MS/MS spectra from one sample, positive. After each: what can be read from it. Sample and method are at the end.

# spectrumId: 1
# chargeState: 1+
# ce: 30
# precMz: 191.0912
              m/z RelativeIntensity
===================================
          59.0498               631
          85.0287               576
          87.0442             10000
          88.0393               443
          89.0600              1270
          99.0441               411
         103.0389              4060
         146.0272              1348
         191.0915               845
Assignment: Composition C8H15O5+; not identified further. RT = 60 s.
Candidates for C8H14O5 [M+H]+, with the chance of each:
- 16% 2-(1,3-dioxolan-2-ylmethoxymethyl)-1,3-dioxolane, C1COC(COCC2OCCO2)O1
- 4% 2-[2-[2-(2-hydroxyethoxy)ethenoxy]ethenoxy]ethanol, OCCOC=COC=COCCO
- 80% not listed
Peaks:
- 59.0498 = C3H7O+
- 85.0287 = C4H5O2+
- 87.0442 = C4H7O2+
- 89.0600 = C4H9O2+
- 99.0441 = C5H7O2+ (C3H8O3 lost)
- 103.0389 = C4H7O3+ (C4H8O2 lost)
- 191.0915 = C8H15O5+ (precursor)

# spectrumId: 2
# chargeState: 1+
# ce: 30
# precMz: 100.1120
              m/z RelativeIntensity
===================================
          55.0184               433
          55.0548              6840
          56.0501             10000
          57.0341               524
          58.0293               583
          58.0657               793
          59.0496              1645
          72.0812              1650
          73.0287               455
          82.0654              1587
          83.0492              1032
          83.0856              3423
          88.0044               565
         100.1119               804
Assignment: C6H14N+; most likely C6H13N as [M+H]+. No structure assigned. RT = 61 s.
Candidates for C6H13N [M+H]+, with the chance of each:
- 43% Cyclohexylamine, NC1CCCCC1
- 57% not listed
Peaks:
- 55.0548 = C4H7+ (C2H7N lost)
- 56.0501 = C3H6N+ (C3H8 lost)
- 58.0657 = C3H8N+ (C3H6 lost)
- 72.0812 = C4H10N+ (C2H4 lost)
- 83.0856 = C6H11+ (NH3 lost)
- 100.1119 = C6H14N+ (precursor)

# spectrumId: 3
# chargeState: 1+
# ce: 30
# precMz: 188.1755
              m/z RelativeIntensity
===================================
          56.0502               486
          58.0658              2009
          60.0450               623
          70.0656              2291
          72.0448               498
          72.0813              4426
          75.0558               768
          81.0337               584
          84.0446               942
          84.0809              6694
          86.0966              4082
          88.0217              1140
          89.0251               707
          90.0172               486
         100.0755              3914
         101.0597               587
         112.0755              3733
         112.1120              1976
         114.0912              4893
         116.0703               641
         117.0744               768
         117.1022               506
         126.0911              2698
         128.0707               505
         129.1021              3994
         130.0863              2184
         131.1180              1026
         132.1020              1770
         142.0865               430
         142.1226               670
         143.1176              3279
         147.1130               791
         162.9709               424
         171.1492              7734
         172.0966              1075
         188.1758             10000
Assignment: C9H21N3O, [M+H]+: N1-Acetylspermidine or an isomer (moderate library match). CC(=O)NCCCNCCCCN. (Organic acids and derivatives > Carboximidic acids and derivatives). RT = 64 s.
Peaks:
- 58.0658 = C3H8N+
- 60.0450 = C2H6NO+
- 70.0656 = C4H8N+
- 72.0448 = C3H6NO+
- 72.0813 = C4H10N+
- 84.0446 = C4H6NO+
- 84.0809 = C5H10N+
- 86.0966 = C5H12N+
- 100.0755 = C5H10NO+ (C4H12N2 lost)
- 112.1120 = C7H14N+ (C2H8N2O lost)
- 114.0912 = C6H12NO+ (C3H10N2 lost)
- 117.1022 = C5H13N2O+ (C4H9N lost)
- 129.1021 = C6H13N2O+ (C3H9N lost)
- 131.1180 = C6H15N2O+ (C3H7N lost)
- 142.1226 = C8H16NO+ (CH6N2 lost)
- 143.1176 = C7H15N2O+ (C2H7N lost)
- 171.1492 = C9H19N2O+ (NH3 lost)
- 188.1758 = C9H22N3O+ (precursor)

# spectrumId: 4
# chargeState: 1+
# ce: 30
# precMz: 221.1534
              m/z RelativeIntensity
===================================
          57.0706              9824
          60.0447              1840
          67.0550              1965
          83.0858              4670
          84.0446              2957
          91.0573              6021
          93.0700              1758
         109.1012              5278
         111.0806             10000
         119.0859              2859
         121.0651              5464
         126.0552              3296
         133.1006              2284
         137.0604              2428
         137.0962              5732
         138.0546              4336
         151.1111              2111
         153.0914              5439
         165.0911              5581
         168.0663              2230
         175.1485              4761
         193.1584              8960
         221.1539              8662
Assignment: Composition C14H21O2+; not identified further. RT = 71 s.
Peaks:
- 57.0706 = C4H9+
- 67.0550 = C5H7+
- 83.0858 = C6H11+
- 93.0700 = C7H9+
- 109.1012 = C8H13+
- 111.0806 = C7H11O+
- 119.0859 = C9H11+
- 121.0651 = C8H9O+
- 137.0604 = C8H9O2+ (C6H12 lost)
- 137.0962 = C9H13O+ (C5H8O lost)
- 151.1111 = C10H15O+ (C4H6O lost)
- 153.0914 = C9H13O2+ (C5H8 lost)
- 165.0911 = C10H13O2+ (C4H8 lost)
- 175.1485 = C13H19+ (CH2O2 lost)
- 193.1584 = C13H21O+ (CO lost)
- 221.1539 = C14H21O2+ (precursor)

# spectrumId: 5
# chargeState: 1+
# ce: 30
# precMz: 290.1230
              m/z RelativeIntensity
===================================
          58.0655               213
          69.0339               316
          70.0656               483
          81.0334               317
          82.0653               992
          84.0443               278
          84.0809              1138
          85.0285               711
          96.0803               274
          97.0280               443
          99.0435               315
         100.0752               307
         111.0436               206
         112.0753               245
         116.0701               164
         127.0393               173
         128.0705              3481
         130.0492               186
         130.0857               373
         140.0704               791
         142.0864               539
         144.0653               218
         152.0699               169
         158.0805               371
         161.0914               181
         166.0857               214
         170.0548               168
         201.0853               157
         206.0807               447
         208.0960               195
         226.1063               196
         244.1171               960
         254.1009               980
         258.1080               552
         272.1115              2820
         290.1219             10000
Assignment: Composition C12H20NO7+; not identified further. RT = 76 s.
Peaks:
- 58.0655 = C3H8N+
- 69.0339 = C4H5O+
- 70.0656 = C4H8N+
- 81.0334 = C5H5O+
- 82.0653 = C5H8N+
- 84.0443 = C4H6NO+
- 84.0809 = C5H10N+
- 85.0285 = C4H5O2+
- 96.0803 = C6H10N+
- 97.0280 = C5H5O2+
- 99.0435 = C5H7O2+
- 100.0752 = C5H10NO+
- 111.0436 = C6H7O2+
- 112.0753 = C6H10NO+
- 116.0701 = C5H10NO2+
- 127.0393 = C6H7O3+
- 128.0705 = C6H10NO2+
- 130.0492 = C5H8NO3+
- 130.0857 = C6H12NO2+
- 140.0704 = C7H10NO2+
- 142.0864 = C7H12NO2+
- 144.0653 = C6H10NO3+
- 152.0699 = C8H10NO2+
- 158.0805 = C7H12NO3+
- 166.0857 = C9H12NO2+
- 206.0807 = C11H12NO3+ (CH8O4 lost)
- 208.0960 = C11H14NO3+ (CH6O4 lost)
- 244.1171 = C11H18NO5+ (CH2O2 lost)
- 290.1219 = C12H20NO7+ (precursor)

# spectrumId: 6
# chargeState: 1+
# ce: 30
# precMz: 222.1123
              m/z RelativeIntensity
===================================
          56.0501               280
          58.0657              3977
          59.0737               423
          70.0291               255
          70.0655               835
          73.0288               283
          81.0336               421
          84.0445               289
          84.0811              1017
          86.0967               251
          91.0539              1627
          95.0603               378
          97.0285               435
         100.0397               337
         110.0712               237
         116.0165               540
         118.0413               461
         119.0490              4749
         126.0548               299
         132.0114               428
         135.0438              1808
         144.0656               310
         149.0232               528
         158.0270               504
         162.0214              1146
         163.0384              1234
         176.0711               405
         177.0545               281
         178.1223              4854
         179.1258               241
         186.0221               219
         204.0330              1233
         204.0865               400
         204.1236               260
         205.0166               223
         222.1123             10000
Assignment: Composition C12H16NO3+; not identified further. RT = 76 s.
Peaks:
- 56.0501 = C3H6N+
- 58.0657 = C3H8N+
- 70.0291 = C3H4NO+
- 70.0655 = C4H8N+
- 73.0288 = C3H5O2+
- 81.0336 = C5H5O+
- 84.0445 = C4H6NO+
- 84.0811 = C5H10N+
- 86.0967 = C5H12N+
- 91.0539 = C7H7+
- 97.0285 = C5H5O2+
- 100.0397 = C4H6NO2+
- 119.0490 = C8H7O+
- 126.0548 = C6H8NO2+ (C6H8O lost)
- 135.0438 = C8H7O2+ (C4H9NO lost)
- 144.0656 = C6H10NO3+ (C6H6 lost)
- 149.0232 = C8H5O3+ (C4H11N lost)
- 163.0384 = C9H7O3+ (C3H9N lost)
- 176.0711 = C10H10NO2+ (C2H6O lost)
- 177.0545 = C10H9O3+ (C2H7N lost)
- 178.1223 = C11H16NO+ (CO2 lost)
- 222.1123 = C12H16NO3+ (precursor)

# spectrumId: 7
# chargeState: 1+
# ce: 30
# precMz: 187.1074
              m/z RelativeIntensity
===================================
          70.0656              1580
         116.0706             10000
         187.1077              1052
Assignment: Composition C8H15N2O3+; not identified further. Likely class: Carboxylic acids and derivatives. RT = 77 s.
Peaks:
- 70.0656 = C4H8N+
- 116.0706 = C5H10NO2+ (C3H5NO lost)
- 187.1077 = C8H15N2O3+ (precursor)

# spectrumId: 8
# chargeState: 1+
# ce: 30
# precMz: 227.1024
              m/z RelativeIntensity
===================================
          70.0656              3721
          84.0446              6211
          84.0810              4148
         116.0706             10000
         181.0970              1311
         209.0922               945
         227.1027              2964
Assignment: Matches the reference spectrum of PyroGlu-Pro. Formula C10H14N2O4, ion [M+H]+, structure O=C1CCC(C(=O)N2CCCC2C(=O)O)N1. RT = 78 s.
Peaks:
- 70.0656 = C4H8N+ pyrrolinium (proline/pyrrolidine immonium)
- 84.0446 = C4H6NO+
- 84.0810 = C5H10N+
- 116.0706 = C5H10NO2+
- 181.0970 = C9H13N2O2+ (CH2O2 lost)
- 209.0922 = C10H13N2O3+ (H2O lost)
- 227.1027 = C10H15N2O4+ (precursor)

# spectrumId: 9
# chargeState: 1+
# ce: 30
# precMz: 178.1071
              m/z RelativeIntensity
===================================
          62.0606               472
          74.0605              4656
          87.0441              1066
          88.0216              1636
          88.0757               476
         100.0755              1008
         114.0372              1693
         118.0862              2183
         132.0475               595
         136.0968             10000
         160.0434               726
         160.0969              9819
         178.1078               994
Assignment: C7H16NO4+; most likely C7H15NO4 as [M+H]+. No structure assigned. RT = 79 s.
Candidates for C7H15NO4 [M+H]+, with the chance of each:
- 23% CC(=O)N(CCO)CC(O)CO (in silico)
- 77% not listed
Peaks:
- 62.0606 = C2H8NO+
- 74.0605 = C3H8NO+
- 87.0441 = C4H7O2+ (C3H9NO2 lost)
- 88.0757 = C4H10NO+ (C3H6O3 lost)
- 100.0755 = C5H10NO+ (C2H6O3 lost)
- 118.0862 = C5H12NO2+ (C2H4O2 lost)
- 136.0968 = C5H14NO3+ (C2H2O lost)
- 160.0969 = C7H14NO3+ (H2O lost)
- 178.1078 = C7H16NO4+ (precursor)

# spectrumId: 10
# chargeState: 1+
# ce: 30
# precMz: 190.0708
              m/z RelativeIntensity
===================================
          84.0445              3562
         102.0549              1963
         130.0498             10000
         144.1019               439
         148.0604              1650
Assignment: N-acetyl-dl-glutamic acid, C7H11NO5, [M+H]+, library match (level 2). SMILES CC(=O)NC(CCC(=O)O)C(=O)O. RT = 79 s.
Peaks:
- 84.0445 = C4H6NO+
- 102.0549 = C4H8NO2+ (C3H4O3 lost)
- 130.0498 = C5H8NO3+ (C2H4O2 lost)
- 148.0604 = C5H10NO4+ (C2H2O lost)

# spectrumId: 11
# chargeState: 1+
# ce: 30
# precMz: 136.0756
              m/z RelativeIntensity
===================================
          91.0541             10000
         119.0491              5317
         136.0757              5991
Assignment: Composition C8H10NO+; not identified further. RT = 79 s.
Peaks:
- 91.0541 = C7H7+ (CH3NO lost)
- 119.0491 = C8H7O+ (NH3 lost)
- 136.0757 = C8H10NO+ (precursor)

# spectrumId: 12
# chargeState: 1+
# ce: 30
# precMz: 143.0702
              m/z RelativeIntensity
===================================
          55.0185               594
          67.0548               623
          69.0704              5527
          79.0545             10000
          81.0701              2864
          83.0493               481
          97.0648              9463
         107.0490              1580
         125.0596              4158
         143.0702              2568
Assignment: Composition C7H11O3+; not identified further. RT = 80 s.
Peaks:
- 55.0185 = C3H3O+ (C4H8O2 lost)
- 67.0548 = C5H7+ (C2H4O3 lost)
- 69.0704 = C5H9+ (C2H2O3 lost)
- 79.0545 = C6H7+ (CH2O2 + H2O lost)
- 81.0701 = C6H9+ (CH2O3 lost)
- 83.0493 = C5H7O+ (C2H4O2 lost)
- 97.0648 = C6H9O+ (CH2O2 lost)
- 107.0490 = C7H7O+ (2 H2O lost)
- 125.0596 = C7H9O2+ (H2O lost)
- 143.0702 = C7H11O3+ (precursor)

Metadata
Instrument: Thermo Scientific Q Exactive Plus
Accession: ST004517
